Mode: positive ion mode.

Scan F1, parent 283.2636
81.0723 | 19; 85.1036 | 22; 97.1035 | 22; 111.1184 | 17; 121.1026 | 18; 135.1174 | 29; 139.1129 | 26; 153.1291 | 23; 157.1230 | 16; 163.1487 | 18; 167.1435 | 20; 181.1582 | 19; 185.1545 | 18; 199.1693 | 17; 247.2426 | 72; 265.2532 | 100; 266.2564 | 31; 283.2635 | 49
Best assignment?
Ion formula C18H35O2+; adduct and structure open. tR 512 s.

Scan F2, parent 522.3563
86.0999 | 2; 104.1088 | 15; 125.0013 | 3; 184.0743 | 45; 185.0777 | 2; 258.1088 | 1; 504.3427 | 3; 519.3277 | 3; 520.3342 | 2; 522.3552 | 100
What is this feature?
lysophosphatidylcholine; LPC 18:1; C26H52NO7P; [M+H]+. tR 472 s.

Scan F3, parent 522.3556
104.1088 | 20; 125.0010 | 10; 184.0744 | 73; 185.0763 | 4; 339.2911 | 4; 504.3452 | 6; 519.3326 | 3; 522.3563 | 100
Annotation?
LPC 18:1, C26H52NO7P, [M+H]+; lysophosphatidylcholine by its class-specific fragments. tR 471 s.

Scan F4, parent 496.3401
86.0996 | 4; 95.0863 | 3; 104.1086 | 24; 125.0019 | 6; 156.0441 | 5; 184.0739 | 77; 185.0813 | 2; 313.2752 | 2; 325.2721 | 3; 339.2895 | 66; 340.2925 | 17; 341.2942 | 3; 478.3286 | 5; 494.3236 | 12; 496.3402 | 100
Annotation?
Level 3: LPC 16:0 | C24H50NO7P | [M+H]+. tR 465 s.

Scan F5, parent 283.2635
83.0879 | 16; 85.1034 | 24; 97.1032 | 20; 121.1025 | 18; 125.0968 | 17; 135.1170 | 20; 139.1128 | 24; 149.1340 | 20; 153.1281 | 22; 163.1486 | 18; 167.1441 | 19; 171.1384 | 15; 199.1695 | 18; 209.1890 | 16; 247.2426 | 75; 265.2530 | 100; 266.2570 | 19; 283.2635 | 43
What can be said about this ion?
Ion formula C18H35O2+; adduct and structure open. tR 513 s.

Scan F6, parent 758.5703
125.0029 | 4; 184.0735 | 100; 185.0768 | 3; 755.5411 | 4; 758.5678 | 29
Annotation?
[M+H]+ of PC 34:2, C42H80NO8P (rule-based lipid annotation). tR 684 s.

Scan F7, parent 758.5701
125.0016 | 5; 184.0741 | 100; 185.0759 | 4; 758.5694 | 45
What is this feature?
Lipid: PC 34:2 (C42H80NO8P, [M+H]+). Only the total of carbons and double bonds is known. tR 757 s.

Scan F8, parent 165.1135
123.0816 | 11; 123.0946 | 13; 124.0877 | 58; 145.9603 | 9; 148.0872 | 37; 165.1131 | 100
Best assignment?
Ion formula C8H13N4+; adduct and structure open. tR 867 s.

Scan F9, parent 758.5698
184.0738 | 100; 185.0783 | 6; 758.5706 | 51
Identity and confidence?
phosphatidylcholine; PC 34:2; C42H80NO8P; [M+H]+. tR 759 s.

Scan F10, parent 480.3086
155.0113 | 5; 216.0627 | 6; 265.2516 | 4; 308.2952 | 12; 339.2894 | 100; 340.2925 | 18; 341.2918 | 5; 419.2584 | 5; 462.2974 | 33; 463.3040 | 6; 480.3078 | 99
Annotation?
Fragments are those of a lysophosphatidylethanolamine. Mass fits LPE 18:1, C23H46NO7P, as [M+H]+. tR 469 s.

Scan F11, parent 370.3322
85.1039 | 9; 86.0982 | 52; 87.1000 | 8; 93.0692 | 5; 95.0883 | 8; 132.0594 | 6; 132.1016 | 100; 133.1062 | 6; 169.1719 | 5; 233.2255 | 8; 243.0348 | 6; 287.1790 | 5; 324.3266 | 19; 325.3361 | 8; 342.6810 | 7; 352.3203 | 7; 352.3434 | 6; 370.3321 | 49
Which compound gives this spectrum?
Ion formula C22H44NO3+; adduct and structure open. tR 622 s.

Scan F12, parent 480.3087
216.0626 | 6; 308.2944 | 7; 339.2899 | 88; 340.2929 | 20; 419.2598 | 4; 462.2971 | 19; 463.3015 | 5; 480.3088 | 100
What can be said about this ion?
Level 3: LPE 18:1 | C23H46NO7P | [M+H]+. Double-bond position and branching are not determined. tR 467 s.

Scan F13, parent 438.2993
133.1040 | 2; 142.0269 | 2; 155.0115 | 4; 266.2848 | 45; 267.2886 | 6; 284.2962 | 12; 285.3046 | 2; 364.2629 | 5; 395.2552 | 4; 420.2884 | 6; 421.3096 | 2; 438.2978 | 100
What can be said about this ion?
[M+H]+ of C21H44NO6P. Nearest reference: LPE O-16:1; the fit is partial. The chain is known only by its carbons and double bonds. (ether lysophosphatidylethanolamine). tR 467 s.

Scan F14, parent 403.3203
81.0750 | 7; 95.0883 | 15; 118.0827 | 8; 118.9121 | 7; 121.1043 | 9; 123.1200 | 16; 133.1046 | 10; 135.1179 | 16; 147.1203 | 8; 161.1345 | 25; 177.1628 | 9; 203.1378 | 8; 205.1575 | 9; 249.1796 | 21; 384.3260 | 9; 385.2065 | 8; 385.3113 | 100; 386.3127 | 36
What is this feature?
Ion formula C26H43O3+; adduct and structure open. tR 467 s.
Structure candidates for C26H42O3 [M+H]+, most likely first: 0.14 CC(CCC(C)C1CCC2C3CC=C4CC(O)CCC4(C)C3CCC12C)C(=O)O; 0.04 CCOC(=O)CCC(C)C1CCC2C3CCC4=CC(O)CCC4(C)C3CCC12C; 0.82 something else

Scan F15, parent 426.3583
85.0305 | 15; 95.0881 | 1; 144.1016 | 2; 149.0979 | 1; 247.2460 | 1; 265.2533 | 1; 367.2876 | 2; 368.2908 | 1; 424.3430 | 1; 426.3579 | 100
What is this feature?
CAR 18:1, C25H47NO4, [M+H]+ (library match). (acylcarnitine). tR 497 s.

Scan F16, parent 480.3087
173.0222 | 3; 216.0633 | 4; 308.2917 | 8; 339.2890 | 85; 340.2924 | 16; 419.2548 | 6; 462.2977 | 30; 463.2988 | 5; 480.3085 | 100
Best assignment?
Fragments are those of a lysophosphatidylethanolamine. Mass fits LPE 18:1, C23H46NO7P, as [M+H]+. Double-bond position and branching are not determined. tR 468 s.

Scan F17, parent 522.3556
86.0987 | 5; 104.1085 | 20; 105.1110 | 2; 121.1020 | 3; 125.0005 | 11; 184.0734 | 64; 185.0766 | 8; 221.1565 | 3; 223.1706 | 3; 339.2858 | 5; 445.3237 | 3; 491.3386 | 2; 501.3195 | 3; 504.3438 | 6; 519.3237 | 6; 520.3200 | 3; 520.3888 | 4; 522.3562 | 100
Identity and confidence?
Fragments are those of a lysophosphatidylcholine. Mass fits LPC 18:1, C26H52NO7P, as [M+H]+. tR 476 s.

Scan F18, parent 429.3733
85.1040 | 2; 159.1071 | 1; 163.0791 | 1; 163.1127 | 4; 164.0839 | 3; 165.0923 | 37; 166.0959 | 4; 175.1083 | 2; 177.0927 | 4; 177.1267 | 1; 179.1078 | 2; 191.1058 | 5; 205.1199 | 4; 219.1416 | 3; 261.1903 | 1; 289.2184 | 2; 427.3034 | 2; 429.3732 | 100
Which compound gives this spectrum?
Ion formula C29H49O2+; adduct and structure open. tR 812 s.

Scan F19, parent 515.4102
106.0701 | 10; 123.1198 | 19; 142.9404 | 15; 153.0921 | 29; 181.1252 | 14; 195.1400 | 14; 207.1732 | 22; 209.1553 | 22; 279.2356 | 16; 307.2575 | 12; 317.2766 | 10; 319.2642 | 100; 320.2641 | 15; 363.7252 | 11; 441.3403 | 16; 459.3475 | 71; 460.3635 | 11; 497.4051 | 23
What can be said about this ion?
Ion formula C33H55O4+; adduct and structure open. tR 729 s.

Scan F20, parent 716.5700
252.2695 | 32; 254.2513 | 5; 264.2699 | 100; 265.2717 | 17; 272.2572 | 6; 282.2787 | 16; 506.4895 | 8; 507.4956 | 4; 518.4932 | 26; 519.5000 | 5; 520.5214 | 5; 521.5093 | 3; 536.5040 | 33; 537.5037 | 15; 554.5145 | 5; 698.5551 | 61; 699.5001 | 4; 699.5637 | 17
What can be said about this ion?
Likely formula C40H77NO9 ([M+H]+, ion C40H78NO9+). Class: Sphingolipids. tR 740 s.

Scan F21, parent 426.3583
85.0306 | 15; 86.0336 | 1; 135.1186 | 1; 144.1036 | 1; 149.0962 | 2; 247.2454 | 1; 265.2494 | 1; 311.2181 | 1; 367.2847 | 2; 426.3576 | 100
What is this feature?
CAR 18:1, C25H47NO4, [M+H]+ (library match). The chain is known only by its carbons and double bonds. Belongs to acylcarnitine. tR 498 s.

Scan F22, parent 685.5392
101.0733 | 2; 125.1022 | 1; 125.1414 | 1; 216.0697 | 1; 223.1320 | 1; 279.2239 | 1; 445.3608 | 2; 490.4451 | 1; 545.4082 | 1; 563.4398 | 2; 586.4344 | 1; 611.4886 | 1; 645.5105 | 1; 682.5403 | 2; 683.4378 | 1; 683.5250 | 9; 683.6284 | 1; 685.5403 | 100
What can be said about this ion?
Not annotated. tR 833 s.

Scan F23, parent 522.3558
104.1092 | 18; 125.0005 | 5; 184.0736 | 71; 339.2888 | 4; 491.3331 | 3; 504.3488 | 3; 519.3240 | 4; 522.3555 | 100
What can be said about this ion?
LPC 18:1, C26H52NO7P, [M+H]+ (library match). Double-bond position and branching are not determined. (lysophosphatidylcholine). tR 473 s.

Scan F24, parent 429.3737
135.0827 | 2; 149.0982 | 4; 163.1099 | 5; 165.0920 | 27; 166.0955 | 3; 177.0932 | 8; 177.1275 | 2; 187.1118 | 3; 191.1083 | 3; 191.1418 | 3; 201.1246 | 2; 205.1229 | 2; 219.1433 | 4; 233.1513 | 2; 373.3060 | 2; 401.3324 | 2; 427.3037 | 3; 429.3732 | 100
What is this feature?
Ion formula C29H49O2+; adduct and structure open. tR 811 s.

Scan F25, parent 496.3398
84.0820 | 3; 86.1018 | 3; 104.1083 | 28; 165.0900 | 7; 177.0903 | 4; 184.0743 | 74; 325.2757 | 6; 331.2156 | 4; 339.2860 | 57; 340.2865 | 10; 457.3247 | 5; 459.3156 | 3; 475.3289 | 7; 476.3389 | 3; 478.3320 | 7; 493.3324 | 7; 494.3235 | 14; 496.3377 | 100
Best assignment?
Lipid: LPC 16:0 (C24H50NO7P, [M+H]+). Branching and the place of the chain on the backbone are not determined. tR 468 s.

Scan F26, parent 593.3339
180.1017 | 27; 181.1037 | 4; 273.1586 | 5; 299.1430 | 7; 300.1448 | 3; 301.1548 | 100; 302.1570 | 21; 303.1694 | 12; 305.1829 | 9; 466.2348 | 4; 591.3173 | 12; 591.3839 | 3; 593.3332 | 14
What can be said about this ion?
Likely formula C33H44N4O6 ([M+H]+, ion C33H45N4O6+). Class: Tetrapyrroles and derivatives. tR 475 s.
Structure candidates for C33H44N4O6 [M+H]+, most likely first: 0.45 Urobilinogen, CCC1=C(C)C(Cc2[nH]c(Cc3[nH]c(CC4NC(=O)C(C)=C4CC)c(C)c3CCC(=O)O)c(CCC(=O)O)c2C)NC1=O; 0.55 something else

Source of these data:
Organism: Mus musculus
MS platform: maXis
Extract: ethanol-water (9:1)
Genotype: Cd8a knockout
Time: 11 months
Material: feces
Antibiotics: none
Treatment: high-fat diet
Health: Colon, NASH, obese, CD8KO
Method: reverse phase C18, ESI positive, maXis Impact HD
Strain: C57Bl/6
Project: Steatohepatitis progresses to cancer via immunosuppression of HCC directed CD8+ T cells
